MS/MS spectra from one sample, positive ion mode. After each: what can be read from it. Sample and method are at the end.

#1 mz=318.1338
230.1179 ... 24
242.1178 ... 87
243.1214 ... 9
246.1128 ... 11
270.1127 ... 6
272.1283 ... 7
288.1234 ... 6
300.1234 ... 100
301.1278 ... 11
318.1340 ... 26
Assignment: Ion formula C17H20NO5+; adduct and structure open. RT 3.5 min.
Peak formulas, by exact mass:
  318.1340 C17H20NO5+ precursor
  300.1234 C17H18NO4+
  288.1234 C16H18NO4+
  272.1283 C16H18NO3+
  270.1127 C16H16NO3+
  246.1128 C14H16NO3+
  242.1178 C15H16NO2+
  230.1179 C14H16NO2+

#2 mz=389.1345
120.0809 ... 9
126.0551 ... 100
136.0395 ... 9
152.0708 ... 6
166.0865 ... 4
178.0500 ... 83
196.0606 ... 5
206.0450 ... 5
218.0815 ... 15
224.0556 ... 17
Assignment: Ion C19H21N2O7+, likely [M+H]+ of C19H20N2O7; structure open. Class: Carboxylic acids and derivatives. RT 3.5 min.
Peak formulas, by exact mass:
  224.0556 C10H10NO5+
  218.0815 C12H12NO3+
  206.0450 C10H8NO4+
  196.0606 C9H10NO4+
  178.0500 C9H8NO3+
  166.0865 C9H12NO2+
  152.0708 C8H10NO2+
  136.0395 C7H6NO2+
  120.0809 C8H10N+

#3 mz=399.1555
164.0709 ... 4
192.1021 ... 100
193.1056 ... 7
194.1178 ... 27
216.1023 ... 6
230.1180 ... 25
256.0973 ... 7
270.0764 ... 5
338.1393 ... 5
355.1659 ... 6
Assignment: Ion C21H23N2O6+, likely [M+H]+ of C21H22N2O6; structure open. RT 3.6 min.
Peak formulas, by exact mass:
  355.1659 C20H23N2O4+
  338.1393 C20H20NO4+
  270.0764 C15H12NO4+
  256.0973 C15H14NO3+
  230.1180 C14H16NO2+
  216.1023 C13H14NO2+
  194.1178 C11H16NO2+
  192.1021 C11H14NO2+
Chance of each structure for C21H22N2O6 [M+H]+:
  COc1cc2c(cc1OC)CN(C(=O)Cc1ccccc1C(=O)O)C(C(N)=O)C2 0.19
  other 0.81

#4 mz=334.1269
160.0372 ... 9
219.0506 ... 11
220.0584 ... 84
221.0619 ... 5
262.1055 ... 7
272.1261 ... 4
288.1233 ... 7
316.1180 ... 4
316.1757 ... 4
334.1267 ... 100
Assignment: Ion C15H21NNaO6+, likely [M+Na]+ of C15H21NO6; structure open. Class: Carboxylic acids and derivatives. RT 3.6 min.
Peak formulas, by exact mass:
  334.1267 C15H21NNaO6+ precursor
  272.1261 C14H19NNaO3+
  262.1055 C12H17NNaO4+
  220.0584 C9H11NNaO4+
  219.0506 C9H10NNaO4+•
  160.0372 C7H7NNaO2+

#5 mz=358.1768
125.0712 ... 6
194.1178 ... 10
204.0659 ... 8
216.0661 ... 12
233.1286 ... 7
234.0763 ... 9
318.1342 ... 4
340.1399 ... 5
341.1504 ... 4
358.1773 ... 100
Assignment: Ion formula probably C19H24N3O4+. RT 3.7 min.
Peak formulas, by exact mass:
  358.1773 C19H24N3O4+ precursor
  341.1504 C19H21N2O4+
  234.0763 C12H12NO4+
  233.1286 C13H17N2O2+
  216.0661 C12H10NO3+
  204.0659 C11H10NO3+
  194.1178 C11H16NO2+
  125.0712 C6H9N2O+

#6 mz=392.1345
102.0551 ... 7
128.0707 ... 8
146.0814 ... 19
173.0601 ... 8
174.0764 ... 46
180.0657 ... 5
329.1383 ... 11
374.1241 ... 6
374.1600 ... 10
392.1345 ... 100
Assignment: C19H22NO8+ fits the precursor and fragments; [M+H]+ of C19H21NO8. Structure not assigned. RT 3.7 min.
Peak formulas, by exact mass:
  392.1345 C19H22NO8+ precursor
  374.1241 C19H20NO7+
  180.0657 C9H10NO3+
  174.0764 C7H12NO4+
  173.0601 C11H9O2+
  146.0814 C6H12NO3+
  128.0707 C6H10NO2+
  102.0551 C4H8NO2+

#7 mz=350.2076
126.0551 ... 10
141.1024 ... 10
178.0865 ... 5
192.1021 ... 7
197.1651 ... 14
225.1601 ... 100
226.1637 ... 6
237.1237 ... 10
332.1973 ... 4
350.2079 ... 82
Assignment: Ion C18H28N3O4+, likely [M+H]+ of C18H27N3O4; structure open. RT 3.7 min.
Peak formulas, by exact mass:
  350.2079 C18H28N3O4+ precursor
  332.1973 C18H26N3O3+
  237.1237 C12H17N2O3+
  225.1601 C12H21N2O2+
  197.1651 C11H21N2O+
  192.1021 C11H14NO2+
  178.0865 C10H12NO2+
  141.1024 C7H13N2O+

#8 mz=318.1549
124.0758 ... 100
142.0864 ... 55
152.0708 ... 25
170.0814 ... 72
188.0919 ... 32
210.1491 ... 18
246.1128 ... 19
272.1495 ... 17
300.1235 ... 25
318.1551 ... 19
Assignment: Ion formula C14H24NO7+; adduct and structure open. RT 3.7 min.
Peak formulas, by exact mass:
  318.1551 C14H24NO7+ precursor
  272.1495 C13H22NO5+
  246.1128 C14H16NO3+
  210.1491 C12H20NO2+
  188.0919 C8H14NO4+
  170.0814 C8H12NO3+
  152.0708 C8H10NO2+
  142.0864 C7H12NO2+
  124.0758 C7H10NO+

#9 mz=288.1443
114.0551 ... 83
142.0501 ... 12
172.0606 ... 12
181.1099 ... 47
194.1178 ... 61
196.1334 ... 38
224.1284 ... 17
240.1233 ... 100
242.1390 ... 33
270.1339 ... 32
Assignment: Ion C13H22NO6+, likely [M+H]+ of C13H21NO6; structure open. RT 3.7 min.
Peak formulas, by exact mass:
  270.1339 C13H20NO5+
  242.1390 C12H20NO4+
  240.1233 C12H18NO4+
  224.1284 C12H18NO3+
  196.1334 C11H18NO2+
  194.1178 C11H16NO2+
  181.1099 C10H15NO2+•
  172.0606 C7H10NO4+
  142.0501 C6H8NO3+
  114.0551 C5H8NO2+
Chance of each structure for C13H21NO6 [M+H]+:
  CC1COC2CC(CC(N)C(=O)O)(C(=O)O)OC2C1C 0.27
  COC1=C(NC(C(=O)O)C(C)C)CC(O)(CO)CC1=O (in silico) 0.12
  other 0.61

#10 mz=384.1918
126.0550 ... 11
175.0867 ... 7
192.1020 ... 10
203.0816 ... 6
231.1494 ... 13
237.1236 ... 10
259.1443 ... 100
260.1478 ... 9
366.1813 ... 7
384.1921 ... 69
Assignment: Ion C21H26N3O4+, likely [M+H]+ of C21H25N3O4; structure open. Class: Carboxylic acids and derivatives. RT 3.8 min.
Peak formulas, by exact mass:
  384.1921 C21H26N3O4+ precursor
  366.1813 C21H24N3O3+
  259.1443 C15H19N2O2+
  237.1236 C12H17N2O3+
  231.1494 C14H19N2O+
  203.0816 C11H11N2O2+
  192.1020 C11H14NO2+
  175.0867 C10H11N2O+

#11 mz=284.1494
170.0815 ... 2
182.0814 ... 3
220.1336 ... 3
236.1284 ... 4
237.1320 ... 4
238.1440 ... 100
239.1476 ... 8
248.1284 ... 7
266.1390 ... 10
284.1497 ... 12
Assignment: Ion C14H22NO5+, likely [M+H]+ of C14H21NO5; structure open. RT 3.8 min.
Peak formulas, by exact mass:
  284.1497 C14H22NO5+ precursor
  266.1390 C14H20NO4+
  248.1284 C14H18NO3+
  238.1440 C13H20NO3+
Chance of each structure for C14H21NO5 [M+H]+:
  CCCCCCC1=C(C)C(=O)N(C(CO)C(=O)O)C1=O 0.35
  other 0.65

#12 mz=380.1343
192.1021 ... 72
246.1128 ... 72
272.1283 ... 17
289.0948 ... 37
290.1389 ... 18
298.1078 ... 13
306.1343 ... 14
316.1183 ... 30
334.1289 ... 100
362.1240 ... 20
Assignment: Ion C18H22NO8+, likely [M+H]+ of C18H21NO8; structure open. Class: Carboxylic acids and derivatives. RT 3.8 min.
Peak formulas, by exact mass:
  362.1240 C18H20NO7+
  334.1289 C17H20NO6+
  316.1183 C17H18NO5+
  306.1343 C16H20NO5+
  298.1078 C17H16NO4+
  290.1389 C16H20NO4+
  289.0948 C15H15NO5+•
  272.1283 C16H18NO3+
  246.1128 C14H16NO3+
  192.1021 C11H14NO2+

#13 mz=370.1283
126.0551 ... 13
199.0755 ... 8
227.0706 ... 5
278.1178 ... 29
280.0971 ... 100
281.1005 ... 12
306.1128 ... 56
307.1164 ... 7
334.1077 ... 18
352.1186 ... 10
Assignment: Ion C20H20NO6+, likely [M+H]+ of C20H19NO6; structure open. RT 3.8 min.
Peak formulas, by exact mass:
  352.1186 C20H18NO5+
  334.1077 C20H16NO4+
  306.1128 C19H16NO3+
  280.0971 C17H14NO3+
  278.1178 C18H16NO2+
  227.0706 C14H11O3+
  199.0755 C13H11O2+

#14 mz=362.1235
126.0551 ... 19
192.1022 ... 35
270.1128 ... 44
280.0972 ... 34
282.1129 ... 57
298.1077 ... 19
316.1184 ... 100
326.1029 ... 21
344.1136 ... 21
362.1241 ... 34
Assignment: Ion formula C18H20NO7+; adduct and structure open. Co-elutes with scan 12, which gives this ion as a fragment: possibly formed in the source. RT 3.8 min.
Peak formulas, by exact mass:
  362.1241 C18H20NO7+ precursor
  344.1136 C18H18NO6+
  326.1029 C18H16NO5+
  316.1184 C17H18NO5+
  298.1077 C17H16NO4+
  282.1129 C17H16NO3+
  280.0972 C17H14NO3+
  270.1128 C16H16NO3+
  192.1022 C11H14NO2+

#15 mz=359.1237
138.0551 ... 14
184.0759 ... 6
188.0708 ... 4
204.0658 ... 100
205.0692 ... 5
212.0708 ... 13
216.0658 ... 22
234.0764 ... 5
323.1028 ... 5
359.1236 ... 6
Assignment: Ion C18H19N2O6+, likely [M+H]+ of C18H18N2O6; structure open. RT 3.8 min.
Peak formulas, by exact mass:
  359.1236 C18H19N2O6+ precursor
  323.1028 C18H15N2O4+
  234.0764 C12H12NO4+
  216.0658 C12H10NO3+
  212.0708 C13H10NO2+
  204.0658 C11H10NO3+
  184.0759 C12H10NO+
  138.0551 C7H8NO2+

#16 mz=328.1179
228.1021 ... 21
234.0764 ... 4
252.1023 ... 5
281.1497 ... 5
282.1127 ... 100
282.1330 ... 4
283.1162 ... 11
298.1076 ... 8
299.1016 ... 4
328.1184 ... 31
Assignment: Ion formula probably C18H18NO5+. RT 3.8 min.
Peak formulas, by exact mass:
  328.1184 C18H18NO5+ precursor
  298.1076 C17H16NO4+
  282.1127 C17H16NO3+
  252.1023 C16H14NO2+
  234.0764 C12H12NO4+
  228.1021 C14H14NO2+

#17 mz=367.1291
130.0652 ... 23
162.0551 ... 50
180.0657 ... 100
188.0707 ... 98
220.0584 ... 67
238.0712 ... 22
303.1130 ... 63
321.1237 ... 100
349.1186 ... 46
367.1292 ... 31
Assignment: Ion C20H19N2O5+, likely [M+H]+ of C20H18N2O5; structure open. RT 3.8 min.
Peak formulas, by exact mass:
  367.1292 C20H19N2O5+ precursor
  349.1186 C20H17N2O4+
  321.1237 C19H17N2O3+
  303.1130 C19H15N2O2+
  238.0712 C11H12NO5+
  188.0707 C11H10NO2+
  180.0657 C9H10NO3+
  162.0551 C9H8NO2+
  130.0652 C9H8N+

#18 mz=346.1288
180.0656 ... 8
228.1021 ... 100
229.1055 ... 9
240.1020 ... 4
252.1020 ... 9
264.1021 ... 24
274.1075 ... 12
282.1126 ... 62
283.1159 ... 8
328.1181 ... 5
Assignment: Ion C18H20NO6+, likely [M+H]+ of C18H19NO6; structure open. RT 3.9 min.
Peak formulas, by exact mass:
  328.1181 C18H18NO5+
  282.1126 C17H16NO3+
  274.1075 C15H16NO4+
  264.1021 C17H14NO2+
  252.1020 C16H14NO2+
  228.1021 C14H14NO2+
  180.0656 C9H10NO3+

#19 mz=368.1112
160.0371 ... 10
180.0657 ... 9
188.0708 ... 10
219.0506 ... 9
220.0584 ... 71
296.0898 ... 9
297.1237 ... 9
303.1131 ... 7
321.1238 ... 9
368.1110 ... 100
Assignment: Ion C18H19NNaO6+, likely [M+Na]+ of C18H19NO6; structure open. Class: Carboxylic acids and derivatives. RT 3.9 min.
Peak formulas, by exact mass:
  368.1110 C18H19NNaO6+ precursor
  296.0898 C15H15NNaO4+
  220.0584 C9H11NNaO4+
  219.0506 C9H10NNaO4+•
  188.0708 C11H10NO2+
  180.0657 C9H10NO3+
  160.0371 C7H7NNaO2+

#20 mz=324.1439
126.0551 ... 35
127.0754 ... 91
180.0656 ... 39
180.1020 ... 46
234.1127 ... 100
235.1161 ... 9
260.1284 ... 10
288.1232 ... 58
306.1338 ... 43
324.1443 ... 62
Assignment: Ion C16H22NO6+, likely [M+H]+ of C16H21NO6; structure open. RT 3.9 min.
Peak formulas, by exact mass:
  324.1443 C16H22NO6+ precursor
  306.1338 C16H20NO5+
  288.1232 C16H18NO4+
  260.1284 C15H18NO3+
  234.1127 C13H16NO3+
  180.1020 C10H14NO2+
  180.0656 C9H10NO3+
  127.0754 C7H11O2+

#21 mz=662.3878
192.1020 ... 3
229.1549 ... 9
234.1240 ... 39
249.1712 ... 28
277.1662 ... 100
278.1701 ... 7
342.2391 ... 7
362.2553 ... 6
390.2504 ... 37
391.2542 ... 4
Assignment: Unknown. RT 3.9 min.

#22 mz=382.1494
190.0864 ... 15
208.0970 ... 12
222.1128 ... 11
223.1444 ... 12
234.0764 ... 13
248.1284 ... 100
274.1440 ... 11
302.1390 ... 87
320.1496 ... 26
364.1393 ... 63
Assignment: Ion C18H24NO8+, likely [M+H]+ of C18H23NO8; structure open. RT 3.9 min.
Peak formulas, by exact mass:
  364.1393 C18H22NO7+
  320.1496 C17H22NO5+
  302.1390 C17H20NO4+
  274.1440 C16H20NO3+
  248.1284 C14H18NO3+
  234.0764 C12H12NO4+
  222.1128 C12H16NO3+
  208.0970 C11H14NO3+
  190.0864 C11H12NO2+

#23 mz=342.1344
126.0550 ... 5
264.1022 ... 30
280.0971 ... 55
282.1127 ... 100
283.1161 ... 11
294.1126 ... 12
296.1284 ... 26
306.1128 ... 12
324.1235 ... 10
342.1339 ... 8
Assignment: Ion formula C19H20NO5+; adduct and structure open. RT 3.9 min.
Peak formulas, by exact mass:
  342.1339 C19H20NO5+ precursor
  324.1235 C19H18NO4+
  306.1128 C19H16NO3+
  296.1284 C18H18NO3+
  294.1126 C18H16NO3+
  282.1127 C17H16NO3+
  280.0971 C17H14NO3+
  264.1022 C17H14NO2+

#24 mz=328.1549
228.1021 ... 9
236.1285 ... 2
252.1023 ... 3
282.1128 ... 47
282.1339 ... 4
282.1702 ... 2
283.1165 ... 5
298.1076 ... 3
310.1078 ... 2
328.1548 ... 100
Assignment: Ion C19H22NO4+, likely [M+H]+ of C19H21NO4; structure open. RT 3.9 min.
Peak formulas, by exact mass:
  328.1548 C19H22NO4+ precursor
  298.1076 C17H16NO4+
  282.1128 C17H16NO3+
  252.1023 C16H14NO2+
  228.1021 C14H14NO2+

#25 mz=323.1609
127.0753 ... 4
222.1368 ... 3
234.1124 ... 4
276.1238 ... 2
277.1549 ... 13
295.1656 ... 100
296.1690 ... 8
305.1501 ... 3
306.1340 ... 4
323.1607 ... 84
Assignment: Ion formula probably C16H23N2O5+. RT 3.9 min.
Peak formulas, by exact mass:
  323.1607 C16H23N2O5+ precursor
  295.1656 C15H23N2O4+
  277.1549 C15H21N2O3+

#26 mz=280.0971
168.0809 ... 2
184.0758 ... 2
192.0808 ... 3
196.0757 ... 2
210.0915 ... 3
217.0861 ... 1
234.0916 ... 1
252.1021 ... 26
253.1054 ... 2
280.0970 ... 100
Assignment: Ion formula C17H14NO3+; adduct and structure open. RT 3.9 min.
Peak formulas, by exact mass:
  280.0970 C17H14NO3+ precursor
  252.1021 C16H14NO2+
  234.0916 C16H12NO+
  210.0915 C14H12NO+
  196.0757 C13H10NO+
  192.0808 C14H10N+
  184.0758 C12H10NO+
  168.0809 C12H10N+

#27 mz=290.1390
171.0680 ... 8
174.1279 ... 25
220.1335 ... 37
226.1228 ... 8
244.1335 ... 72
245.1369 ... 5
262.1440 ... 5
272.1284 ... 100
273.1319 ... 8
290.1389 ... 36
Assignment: Ion C16H20NO4+, likely [M+H]+ of C16H19NO4; structure open. RT 4.0 min.
Peak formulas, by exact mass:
  290.1389 C16H20NO4+ precursor
  272.1284 C16H18NO3+
  262.1440 C15H20NO3+
  244.1335 C15H18NO2+
  226.1228 C15H16NO+
  220.1335 C13H18NO2+
  174.1279 C12H16N+

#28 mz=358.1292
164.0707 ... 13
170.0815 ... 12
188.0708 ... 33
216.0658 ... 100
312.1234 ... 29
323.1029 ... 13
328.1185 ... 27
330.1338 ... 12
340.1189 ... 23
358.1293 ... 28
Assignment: Ion formula probably C19H20NO6+. RT 4.0 min.
Peak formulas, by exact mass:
  358.1293 C19H20NO6+ precursor
  340.1189 C19H18NO5+
  330.1338 C18H20NO5+
  328.1185 C18H18NO5+
  312.1234 C18H18NO4+
  216.0658 C12H10NO3+
  188.0708 C11H10NO2+
  170.0815 C8H12NO3+
  164.0707 C9H10NO2+

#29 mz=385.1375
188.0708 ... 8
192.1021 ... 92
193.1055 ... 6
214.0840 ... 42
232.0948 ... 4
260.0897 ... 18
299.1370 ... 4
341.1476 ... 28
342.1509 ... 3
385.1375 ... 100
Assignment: Unknown. RT 4.0 min.

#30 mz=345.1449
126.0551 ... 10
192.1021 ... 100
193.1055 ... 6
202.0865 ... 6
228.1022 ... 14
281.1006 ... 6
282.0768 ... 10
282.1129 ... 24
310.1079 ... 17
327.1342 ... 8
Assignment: Ion C18H21N2O5+, likely [M+H]+ of C18H20N2O5; structure open. RT 4.0 min.
Peak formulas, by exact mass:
  327.1342 C18H19N2O4+
  310.1079 C18H16NO4+
  282.1129 C17H16NO3+
  282.0768 C16H12NO4+
  228.1022 C14H14NO2+
  202.0865 C12H12NO2+
  192.1021 C11H14NO2+

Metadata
Species: Herbiconiux sp. YR403
Acquired on: Q Exactive
Material: culture supernatant
Medium: R2A
Method: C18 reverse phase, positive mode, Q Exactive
Extract: methanol-water (1:1)
Strain: Herbiconiux sp. YR403
Project: Populus trees 153 microbial isolates
Accession: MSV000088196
